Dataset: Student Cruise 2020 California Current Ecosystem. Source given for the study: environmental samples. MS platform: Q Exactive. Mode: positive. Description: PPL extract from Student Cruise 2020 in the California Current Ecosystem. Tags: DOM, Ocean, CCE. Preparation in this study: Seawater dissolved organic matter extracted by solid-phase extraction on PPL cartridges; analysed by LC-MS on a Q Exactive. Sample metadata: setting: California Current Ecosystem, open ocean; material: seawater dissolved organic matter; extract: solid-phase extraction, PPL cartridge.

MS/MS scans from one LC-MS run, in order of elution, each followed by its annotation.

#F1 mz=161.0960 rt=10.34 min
strong (>30%): 161.0961 [precursor]
medium (5-30%): 105.0703 [C8H9+] 133.1013 [C10H13+] 146.0726 [C10H10O+•] 91.0547 [C7H7+]
weak (<5%): 131.0856 [C10H11+] 121.0650 [C8H9O+] 133.0650 [C9H9O+] 93.0704 [C7H9+] 128.0623 117.0701 [C9H9+] 118.0779 143.0856 [C11H11+] 115.0544 [C9H7+] 79.0549 [C6H7+] 145.0649 [C10H9O+]
Which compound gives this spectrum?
Composition C11H13O+; not identified further. Estimated probability 1.00.
Structure candidates, most likely first: 0.04 2,8-dimethyl-3,4-dihydro-2H-chromen-4-ol, Cc1cccc2c1OC(C)CC2O as [M+H-H2O]+; 0.03 2,6-dimethyl-2H-chromene, Cc1ccc2c(c1)C=CC(C)O2 as [M+H]+; 0.03 2,7-dimethyl-2H-chromene, Cc1ccc2c(c1)OC(C)C=C2 as [M+H]+; 0.03 Cc1ccc2c(c1)C(O)C(C)CO2 as [M+H-H2O]+ (in silico); 0.87 something else

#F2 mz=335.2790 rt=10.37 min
strong (>30%): 123.0808 89.0603 109.0652 [C7H9O+] 221.1168 109.1015 [C8H13+] 95.0860 [C7H11+] 121.1016 119.0859 [C9H11+] 107.0860 [C8H11+] 137.0961 147.1169 [C11H15+] 133.1011 [C10H13+] 97.0653 [C6H9O+] 111.0808 [C7H11O+] 159.1166 [C12H15+] 149.0961 [C10H13O+] 303.1960
medium (5-30%): 175.1118 81.0705 [C6H9+] 173.0967 133.0863 317.2110 139.0755 [C8H11O2+] 135.1167 [C10H15+] 161.0963 173.1323 [C13H17+] 285.1852 113.0602 [C6H9O2+]
Identity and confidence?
Composition C18H39O5+; not identified further. Another ion of the same compound would help confirm this. Estimated probability 0.96.

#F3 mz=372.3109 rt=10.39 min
strong (>30%): 109.1016 [C8H13+] 95.0860 [C7H11+] 151.1482 [C11H19+] 123.1171 [C9H15+]
medium (5-30%): 83.0862 [C6H11+] 149.1326 [C11H17+] 337.2734 291.2680 81.0705 [C6H9+] 137.1326 [C10H17+] 121.1015 97.1017 [C7H13+] 309.2781 107.0859 [C8H11+] 125.0963 [C8H13O+] 135.1170 [C10H15+] 355.2840 143.1068 [C8H15O2+] 167.1432 [C11H19O+] 127.1120 [C8H15O+] 163.1480 [C12H19+] 123.0808 125.1325 [C9H17+] 319.2628 171.1022 [C9H15O3+] 273.2573 111.1173 [C8H15+] 85.0653 [C5H9O+]
Which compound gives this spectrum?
Ion C21H42NO4+, likely [M+NH4]+ of C21H38O4; structure open. Estimated probability 0.98.

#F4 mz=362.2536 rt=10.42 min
strong (>30%): 111.0444 [C6H7O2+] 129.0547 [C6H9O3+] 161.0808 [C7H13O4+] 143.0703 [C7H11O3+] 115.0756 [C6H11O2+] 153.1274 [C10H17O+]
medium (5-30%): 185.1536 [C11H21O2+] 135.1169 [C10H15+] 101.0601 [C5H9O2+] 83.0497 [C5H7O+] 331.2114 147.0652 [C6H11O4+] 281.1746 97.0653 [C6H9O+] 313.2016 [C17H29O5+] 299.1850 119.0858 [C9H11+]
weak (<5%): 95.0861 [C7H11+] 107.0858 [C8H11+] 295.1913 [C17H27O4+] 93.0704 [C7H9+] 203.1642 [C11H23O3+]
What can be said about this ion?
Ion C18H36NO6+, likely [M+NH4]+ of C18H32O6; structure open. Likely class: Fatty Acyls. Estimated probability 1.00.

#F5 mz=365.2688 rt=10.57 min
strong (>30%): 109.1016 [C8H13+] 209.1173 [C12H17O3+] 123.0807 95.0860 [C7H11+] 237.1118 137.0963 121.1016 107.0860 [C8H11+] 119.0861 [C9H11+] 81.0705 [C6H9+] 123.1171 [C9H15+]
medium (5-30%): 347.2570 97.0653 [C6H9O+] 163.1118 [C11H15O+] 109.0648 [C7H9O+] 111.0810 [C7H11O+] 191.1071 [C12H15O2+] 113.0601 [C6H9O2+] 149.0963 [C10H13O+] 133.1014 [C10H13+] 159.1171 [C12H15+] 139.0754 [C8H11O2+] 93.0703 [C7H9+] 149.1328 [C11H17+] 175.1119 [C12H15O+] 151.0753 [C9H11O2+] 83.0862 [C6H11+] 161.0964 [C11H13O+]
Identity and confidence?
Composition C22H37O4+; not identified further. Estimated probability 1.00.

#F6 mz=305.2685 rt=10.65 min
strong (>30%): 89.0603 151.0966 [C6H15O4+]
medium (5-30%): 85.1018 [C6H13+] 133.0861
weak (<5%): 107.0707 [C4H11O3+]
What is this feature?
Composition C17H37O4+; not identified further. Likely class: Organooxygen compounds. Estimated probability 1.00.

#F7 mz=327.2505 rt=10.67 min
strong (>30%): 327.2512 [precursor]
medium (5-30%): 95.0860 [C7H11+] 109.1017 [C8H13+] 81.0705 [C6H9+] 107.0859 [C8H11+] 123.1168 [C9H15+]
weak (<5%): 121.1015 267.1750 99.0810 [C6H11O+] 123.0808 83.0861 [C6H11+] 119.0860 [C9H11+] 93.0703 [C7H9+] 97.0654 [C6H9O+] 277.2162 109.0651 [C7H9O+] 295.1691 135.1169 [C10H15+] 105.0703 [C8H9+] 133.1014 [C10H13+] 147.1171 [C11H15+] 161.1327 [C12H17+] 159.1171 125.0964 [C8H13O+] 149.0962 217.0861 163.1484 [C12H19+] 113.0599 [C6H9O2+]
What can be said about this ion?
Ion C17H36NaO4+, likely [M+Na]+ of C17H36O4; structure open. Likely class: Organooxygen compounds. Another ion of the same compound would help confirm this. Estimated probability 0.90.

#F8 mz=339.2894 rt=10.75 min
strong (>30%): 109.1015 [C8H13+] 321.2786 95.0860 [C7H11+] 123.1170 [C9H15+] 151.1482 [C11H19+] 121.1014 137.0962
medium (5-30%): 149.1326 [C11H17+] 107.0859 [C8H11+] 137.1324 [C10H17+] 81.0705 [C6H9+] 83.0862 [C6H11+] 303.2680 163.1483 [C12H19+] 111.0808 [C7H11O+] 135.1171 [C10H15+] 97.1017 [C7H13+] 191.1795 [C14H23+] 139.1117 [C9H15O+] 113.0600 [C6H9O2+] 179.1432 [C12H19O+] 125.0965 [C8H13O+] 151.1119 [C10H15O+] 123.0808 127.1122 [C8H15O+] 339.2902 [precursor] 161.1324 [C12H17+] 111.1172 [C8H15+]
What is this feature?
Composition C21H39O3+; not identified further. Estimated probability 0.99.

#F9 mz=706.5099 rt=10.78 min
strong (>30%): 87.0447 [C4H7O2+] 233.1901 [C16H25O+] 277.2163 [C18H29O2+] 89.0603 131.0704 [C6H11O3+] 147.0805 [C10H11O+] 133.0861 121.0650 [C8H9O+]
medium (5-30%): 175.0968 [C8H15O4+] 149.0962 [C10H13O+] 321.2421 165.0915 [C10H13O2+] 259.2056 163.1117 [C11H15O+] 191.1063 135.0805 [C9H11O+] 177.1123 443.2647 177.1280 [C12H17O+] 275.2369 123.0810 119.0496 [C8H7O+] 119.0856 [C9H11+] 161.0962 [C11H13O+] 193.1226 [C12H17O2+] 184.0734 555.3907 247.2061 [C17H27O+]
What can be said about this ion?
Ion C37H72NO11+, likely [M+NH4]+ of C37H68O11; structure open. Estimated probability 0.93.

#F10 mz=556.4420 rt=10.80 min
strong (>30%): 89.0603 [C4H9O2+] 85.1018 [C6H13+] 133.0861 [C6H13O3+]
medium (5-30%): 283.1754 [C12H27O7+] 177.1123 [C8H17O4+] 123.0808 125.0962 [C8H13O+] 97.0654 [C6H9O+] 107.0861 [C8H11+] 95.0862 [C7H11+] 121.1015 109.1014 [C8H13+] 97.1017 [C7H13+] 323.0673 83.0861 [C6H11+] 117.0913 [C6H13O2+] 141.1637 [C10H21+] 139.0757 [C8H11O2+] 123.1174 [C9H15+] 109.0653 [C7H9O+] 99.1174 [C7H15+] 139.1116 [C9H15O+] 135.0807 [C9H11O+] 337.0832 113.0598 [C6H9O2+] 111.0809 [C7H11O+] 93.0706 [C7H9+] 81.0705 [C6H9+]
Annotation?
Ion C28H62NO9+, likely [M+NH4]+ of C28H58O9; structure open. Likely class: Organooxygen compounds. Estimated probability 0.92.
Structure candidates for C28H58O9 [M+NH4]+, most likely first: 0.50 Octaethylene glycol monododecyl ether, CCCCCCCCCCCCOCCOCCOCCOCCOCCOCCOCCOCCO; 0.04 CCCCCCCOCCOCCOCCOCCOCCOCCOCCOCCOCCCCC; 0.46 something else

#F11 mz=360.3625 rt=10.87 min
strong (>30%): 360.3625 [precursor] 91.0548 [C7H7+]
medium (5-30%): 268.2999 [C18H38N+]
weak (<5%): 237.1339
What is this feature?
Cetalkonium, CCCCCCCCCCCCCCCC[N+](C)(C)Cc1ccccc1 or a close isomer (C25H46N, [M]+). Likely class: Benzene and substituted derivatives. Estimated probability 0.96.
Structure candidates for C25H46N [M]+, most likely first: 0.96 Cetalkonium, CCCCCCCCCCCCCCCC[N+](C)(C)Cc1ccccc1; 0.04 something else

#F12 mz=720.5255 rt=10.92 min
strong (>30%): 277.2163 [C18H29O2+] 87.0446 [C4H7O2+] 233.1899 [C16H25O+] 89.0602
medium (5-30%): 131.0706 [C6H11O3+] 133.0860 147.0804 [C10H11O+] 121.0648 [C8H9O+] 149.0964 [C10H13O+] 399.2378 313.2015 [C17H29O5+] 165.0913 [C10H13O2+] 123.0809 175.0965 [C8H15O4+] 167.1069 [C10H15O2+] 91.9506 161.0966 [C11H13O+] 163.1122 [C11H15O+] 135.1171 [C10H15+] 127.0393 [C6H7O3+] 259.2059 [C18H27O+] 109.1017 [C8H13+] 119.0496 [C8H7O+] 193.1217 255.1602 [C14H23O4+] 135.0802 [C9H11O+] 191.1056 303.2307
Annotation?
Ion C38H74NO11+, likely [M+NH4]+ of C38H70O11; structure open. Estimated probability 0.91.

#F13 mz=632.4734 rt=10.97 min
strong (>30%): 277.2164 [C18H29O2+] 89.0603 87.0447 [C4H7O2+] 225.1484 [C13H21O3+] 311.1854 233.1898 [C16H25O+]
medium (5-30%): 205.1229 [C13H17O2+] 293.1736 133.0861 161.0961 [C11H13O+] 149.0962 [C10H13O+] 147.0804 [C10H11O+] 121.0650 [C8H9O+] 317.2472 97.0652 [C6H9O+] 163.1118 [C11H15O+] 177.1120 207.1381 [C13H19O2+] 165.0914 [C10H13O2+] 123.0807 177.1279 [C12H17O+] 131.0705 [C6H11O3+] 119.0493 [C8H7O+] 135.0807 [C9H11O+] 137.0965 177.0906 273.2213 [C19H29O+] 167.1069 [C10H15O2+]
Best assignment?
Ion C34H66NO9+, likely [M+NH4]+ of C34H62O9; structure open. Estimated probability 0.97.

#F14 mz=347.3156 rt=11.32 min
strong (>30%): 89.0603 151.0966 [C6H15O4+]
medium (5-30%): 133.0862 85.1018 [C6H13+]
weak (<5%): 107.0706 [C4H11O3+]
What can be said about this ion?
Composition C20H43O4+; not identified further. Likely class: Organooxygen compounds. Estimated probability 1.00.

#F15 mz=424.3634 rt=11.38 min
strong (>30%): 89.0603 133.0861
medium (5-30%): 407.3373 [C22H47O6+] 85.1018 [C6H13+] 239.1490 [C10H23O6+] 177.1124 257.2457
weak (<5%): 268.9488
What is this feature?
Laureth-5, CCCCCCCCCCCCOCCOCCOCCOCCOCCO or a close isomer (C22H46O6, [M+NH4]+). Likely class: Organooxygen compounds. Estimated probability 0.94.
Structure candidates for C22H46O6 [M+NH4]+, most likely first: 0.41 Laureth-5, CCCCCCCCCCCCOCCOCCOCCOCCOCCO; 0.59 something else

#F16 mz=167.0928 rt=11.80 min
strong (>30%): 125.0824 [C5H9N4+]
medium (5-30%): 150.1026 167.0927 [precursor] 109.0765 [C6H9N2+]
weak (<5%): 124.0872 [C6H10N3+] 126.1029
Best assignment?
Ion C7H11N4O+, likely [M+H]+ of C7H10N4O; structure open. Likely class: Organonitrogen compounds. Estimated probability 0.94.
Structure candidates for C7H10N4O [M+H]+, most likely first: 0.06 CC(=O)Nc1nc(C)nc(C)n1 (in silico); 0.05 CC(=O)Nc1nnc(C)c(C)n1 (in silico); 0.04 N-[6-(methylamino)pyrimidin-4-yl]acetamide, CNc1cc(NC(C)=O)ncn1; 0.85 something else

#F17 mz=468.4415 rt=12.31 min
strong (>30%): 226.1801 [C13H24NO2+] 180.1747 [C12H22N+] 450.4306
medium (5-30%): 242.2842 [C16H36N+] 208.1696 [C13H22NO+] 85.1018 [C6H13+] 240.2684 163.1484 [C12H19+] 124.1122 [C8H14N+]
weak (<5%): 107.0859 [C8H11+] 190.1592 [C13H20N+] 138.1279 [C9H16N+]
Best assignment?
Ion C29H58NO3+, likely [M+H]+ of C29H57NO3; structure open. Likely class: Fatty Acyls. Estimated probability 0.99.
Structure candidates for C29H57NO3 [M+H]+, most likely first: 0.16 CCCCCCCCCCCCCCCCNC(=O)CCCCCCCCCCCC(=O)O (in silico); 0.84 something else

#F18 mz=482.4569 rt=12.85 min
strong (>30%): 212.1646 [C12H22NO2+] 166.1591 [C11H20N+] 464.4464
medium (5-30%): 194.1540 [C12H20NO+] 270.3158 [C18H40N+] 85.1018 [C6H13+] 268.3002 [C18H38N+] 149.1326 [C11H17+]
Which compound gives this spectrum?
Ion C30H60NO3+, likely [M+H]+ of C30H59NO3; structure open. Likely class: Fatty Acyls. Estimated probability 0.99.

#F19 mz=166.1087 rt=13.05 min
strong (>30%): 125.0823 [C5H9N4+] 124.0871 [C6H10N3+] 166.1093 [precursor]
medium (5-30%): 149.0823 [C7H9N4+] 115.9642
weak (<5%): 83.0609 [C4H7N2+] 108.0640 149.0910 148.0869
Best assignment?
Composition C7H12N5+; not identified further. Estimated probability 1.00.
